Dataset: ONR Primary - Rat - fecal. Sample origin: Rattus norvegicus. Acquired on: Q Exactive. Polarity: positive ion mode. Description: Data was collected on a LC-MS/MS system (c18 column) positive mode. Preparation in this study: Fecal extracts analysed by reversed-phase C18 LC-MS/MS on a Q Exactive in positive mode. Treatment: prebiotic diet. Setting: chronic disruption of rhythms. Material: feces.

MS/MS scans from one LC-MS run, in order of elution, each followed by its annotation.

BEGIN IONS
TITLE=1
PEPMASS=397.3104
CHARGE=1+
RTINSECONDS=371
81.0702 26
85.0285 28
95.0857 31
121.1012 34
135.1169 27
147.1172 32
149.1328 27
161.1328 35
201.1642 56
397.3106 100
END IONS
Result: The ion is C27H41O2+. Likely class: Steroids and steroid derivatives.
Peak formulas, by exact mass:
  m/z 397.3106 C27H41O2+ (precursor)
  m/z 201.1642 C15H21+ (C12H20O2 lost)
  m/z 161.1328 C12H17+
  m/z 149.1328 C11H17+
  m/z 147.1172 C11H15+
  m/z 135.1169 C10H15+
  m/z 121.1012 C9H13+
  m/z 95.0857 C7H11+
  m/z 85.0285 C4H5O2+
  m/z 81.0702 C6H9+

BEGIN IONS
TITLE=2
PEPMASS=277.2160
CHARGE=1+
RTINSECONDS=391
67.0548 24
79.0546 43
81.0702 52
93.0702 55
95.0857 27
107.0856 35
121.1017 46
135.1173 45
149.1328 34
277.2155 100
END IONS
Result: The ion is C18H29O2+.
Peak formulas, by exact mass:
  m/z 277.2155 C18H29O2+ (precursor)
  m/z 149.1328 C11H17+ (C7H12O2 lost)
  m/z 135.1173 C10H15+ (C8H14O2 lost)
  m/z 121.1017 C9H13+ (C9H16O2 lost)
  m/z 107.0856 C8H11+ (C10H18O2 lost)
  m/z 95.0857 C7H11+ (C11H18O2 lost)
  m/z 93.0702 C7H9+ (C11H20O2 lost)
  m/z 81.0702 C6H9+ (C12H20O2 lost)
  m/z 79.0546 C6H7+ (C12H22O2 lost)
  m/z 67.0548 C5H7+

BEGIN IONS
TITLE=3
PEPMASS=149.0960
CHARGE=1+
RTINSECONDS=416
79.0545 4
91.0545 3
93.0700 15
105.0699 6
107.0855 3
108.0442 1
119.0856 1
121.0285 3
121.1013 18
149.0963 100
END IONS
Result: The ion is C10H13O+.
Peak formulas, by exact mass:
  m/z 149.0963 C10H13O+ (precursor)
  m/z 121.1013 C9H13+ (CO lost)
  m/z 119.0856 C9H11+ (CH2O lost)
  m/z 107.0855 C8H11+ (C2H2O lost)
  m/z 105.0699 C8H9+ (C2H4O lost)
  m/z 93.0700 C7H9+ (C3H4O lost)
  m/z 91.0545 C7H7+ (C3H6O lost)
  m/z 79.0545 C6H7+ (C4H6O lost)

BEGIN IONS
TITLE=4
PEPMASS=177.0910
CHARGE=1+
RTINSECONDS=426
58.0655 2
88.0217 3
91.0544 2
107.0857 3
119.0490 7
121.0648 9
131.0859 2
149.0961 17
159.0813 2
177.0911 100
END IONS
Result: The ion is C11H13O2+.
Peak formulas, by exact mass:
  m/z 177.0911 C11H13O2+ (precursor)
  m/z 159.0813 C11H11O+ (H2O lost)
  m/z 149.0961 C10H13O+ (CO lost)
  m/z 131.0859 C10H11+ (CH2O2 lost)
  m/z 121.0648 C8H9O+ (C3H4O lost)
  m/z 119.0490 C8H7O+ (C3H6O lost)
  m/z 107.0857 C8H11+ (C3H2O2 lost)
  m/z 91.0544 C7H7+ (C4H6O2 lost)

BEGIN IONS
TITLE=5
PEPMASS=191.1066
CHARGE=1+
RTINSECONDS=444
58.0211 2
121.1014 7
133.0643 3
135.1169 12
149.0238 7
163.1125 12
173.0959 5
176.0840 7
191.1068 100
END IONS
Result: The ion is C12H15O2+.
Peak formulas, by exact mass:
  m/z 191.1068 C12H15O2+ (precursor)
  m/z 176.0840 C11H12O2+•
  m/z 173.0959 C12H13O+ (H2O lost)
  m/z 163.1125 C11H15O+ (CO lost)
  m/z 135.1169 C10H15+ (C2O2 lost)
  m/z 133.0643 C9H9O+ (C3H6O lost)
  m/z 121.1014 C9H13+ (C3H2O2 lost)

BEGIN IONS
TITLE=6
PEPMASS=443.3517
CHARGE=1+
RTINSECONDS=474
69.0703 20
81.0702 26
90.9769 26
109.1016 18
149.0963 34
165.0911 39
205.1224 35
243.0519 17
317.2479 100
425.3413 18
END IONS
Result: The ion is C29H47O3+.
Peak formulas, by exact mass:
  m/z 425.3413 C29H45O2+ (H2O lost)
  m/z 317.2479 C21H33O2+ (C8H14O lost)
  m/z 205.1224 C13H17O2+
  m/z 165.0911 C10H13O2+
  m/z 149.0963 C10H13O+
  m/z 109.1016 C8H13+
  m/z 81.0702 C6H9+
  m/z 69.0703 C5H9+

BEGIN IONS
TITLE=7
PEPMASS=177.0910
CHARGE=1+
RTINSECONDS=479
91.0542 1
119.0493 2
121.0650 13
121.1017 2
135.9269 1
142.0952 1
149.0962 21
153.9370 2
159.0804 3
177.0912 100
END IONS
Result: The ion is C11H13O2+.
Peak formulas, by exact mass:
  m/z 177.0912 C11H13O2+ (precursor)
  m/z 159.0804 C11H11O+ (H2O lost)
  m/z 149.0962 C10H13O+ (CO lost)
  m/z 121.1017 C9H13+ (C2O2 lost)
  m/z 121.0650 C8H9O+ (C3H4O lost)
  m/z 119.0493 C8H7O+ (C3H6O lost)
  m/z 91.0542 C7H7+ (C4H6O2 lost)

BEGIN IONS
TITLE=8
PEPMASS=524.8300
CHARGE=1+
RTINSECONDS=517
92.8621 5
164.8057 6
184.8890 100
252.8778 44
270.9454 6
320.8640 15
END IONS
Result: Unknown.

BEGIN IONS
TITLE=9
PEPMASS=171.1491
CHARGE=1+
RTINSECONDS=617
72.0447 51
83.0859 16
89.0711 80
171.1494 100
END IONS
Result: Ion C9H19N2O+, likely [M+H]+ of C9H18N2O; structure open.
Chance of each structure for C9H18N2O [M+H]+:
  0.28 3-Cyclohexyl-1,1-dimethylurea, CN(C)C(=O)NC1CCCCC1
  0.72 other
Peak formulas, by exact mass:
  m/z 171.1494 C9H19N2O+ (precursor)
  m/z 89.0711 C3H9N2O+ (C6H10 lost)
  m/z 83.0859 C6H11+ (C3H8N2O lost)
  m/z 72.0447 C3H6NO+ (C6H13N lost)

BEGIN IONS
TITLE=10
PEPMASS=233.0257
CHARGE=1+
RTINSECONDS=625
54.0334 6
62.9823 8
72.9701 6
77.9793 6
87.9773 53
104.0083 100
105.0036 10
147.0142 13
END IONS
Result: Unknown.

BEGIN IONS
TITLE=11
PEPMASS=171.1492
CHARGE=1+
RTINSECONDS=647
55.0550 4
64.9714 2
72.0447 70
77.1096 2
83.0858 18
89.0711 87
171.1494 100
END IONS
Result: Ion C9H19N2O+, likely [M+H]+ of C9H18N2O; structure open.
Chance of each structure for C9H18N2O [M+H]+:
  0.28 3-Cyclohexyl-1,1-dimethylurea, CN(C)C(=O)NC1CCCCC1
  0.72 other
Peak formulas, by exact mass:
  m/z 171.1494 C9H19N2O+ (precursor)
  m/z 89.0711 C3H9N2O+ (C6H10 lost)
  m/z 83.0858 C6H11+ (C3H8N2O lost)
  m/z 72.0447 C3H6NO+ (C6H13N lost)
  m/z 55.0550 C4H7+ (C5H12N2O lost)

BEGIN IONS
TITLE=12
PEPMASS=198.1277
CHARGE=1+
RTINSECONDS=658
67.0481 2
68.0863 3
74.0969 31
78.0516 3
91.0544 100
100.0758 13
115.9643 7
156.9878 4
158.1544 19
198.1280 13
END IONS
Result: The ion is C14H16N+. Likely class: Benzene and substituted derivatives.
Peak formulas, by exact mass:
  m/z 198.1280 C14H16N+ (precursor)
  m/z 91.0544 C7H7+ (C7H9N lost)

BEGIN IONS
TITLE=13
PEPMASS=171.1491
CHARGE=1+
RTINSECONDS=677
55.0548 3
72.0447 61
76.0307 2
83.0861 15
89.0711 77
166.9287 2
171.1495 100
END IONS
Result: Ion C9H19N2O+, likely [M+H]+ of C9H18N2O; structure open.
Chance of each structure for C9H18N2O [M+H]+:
  0.28 3-Cyclohexyl-1,1-dimethylurea, CN(C)C(=O)NC1CCCCC1
  0.72 other
Peak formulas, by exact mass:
  m/z 171.1495 C9H19N2O+ (precursor)
  m/z 89.0711 C3H9N2O+ (C6H10 lost)
  m/z 83.0861 C6H11+ (C3H8N2O lost)
  m/z 72.0447 C3H6NO+ (C6H13N lost)

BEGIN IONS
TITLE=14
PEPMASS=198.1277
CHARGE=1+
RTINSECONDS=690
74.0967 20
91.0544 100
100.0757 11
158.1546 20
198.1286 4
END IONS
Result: The ion is C14H16N+. Likely class: Benzene and substituted derivatives.
Peak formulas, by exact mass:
  m/z 198.1286 C14H16N+ (precursor)
  m/z 91.0544 C7H7+ (C7H9N lost)

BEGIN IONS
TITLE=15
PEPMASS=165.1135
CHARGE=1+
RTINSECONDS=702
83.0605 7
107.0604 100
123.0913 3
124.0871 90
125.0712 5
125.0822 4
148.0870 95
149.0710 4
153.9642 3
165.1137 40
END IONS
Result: The ion is C8H13N4+.
Peak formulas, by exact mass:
  m/z 165.1137 C8H13N4+ (precursor)
  m/z 148.0870 C8H10N3+ (NH3 lost)
  m/z 125.0822 C5H9N4+ (C3H4 lost)
  m/z 124.0871 C6H10N3+ (C2H3N lost)
  m/z 107.0604 C6H7N2+ (C2H6N2 lost)
  m/z 83.0605 C4H7N2+ (C4H6N2 lost)
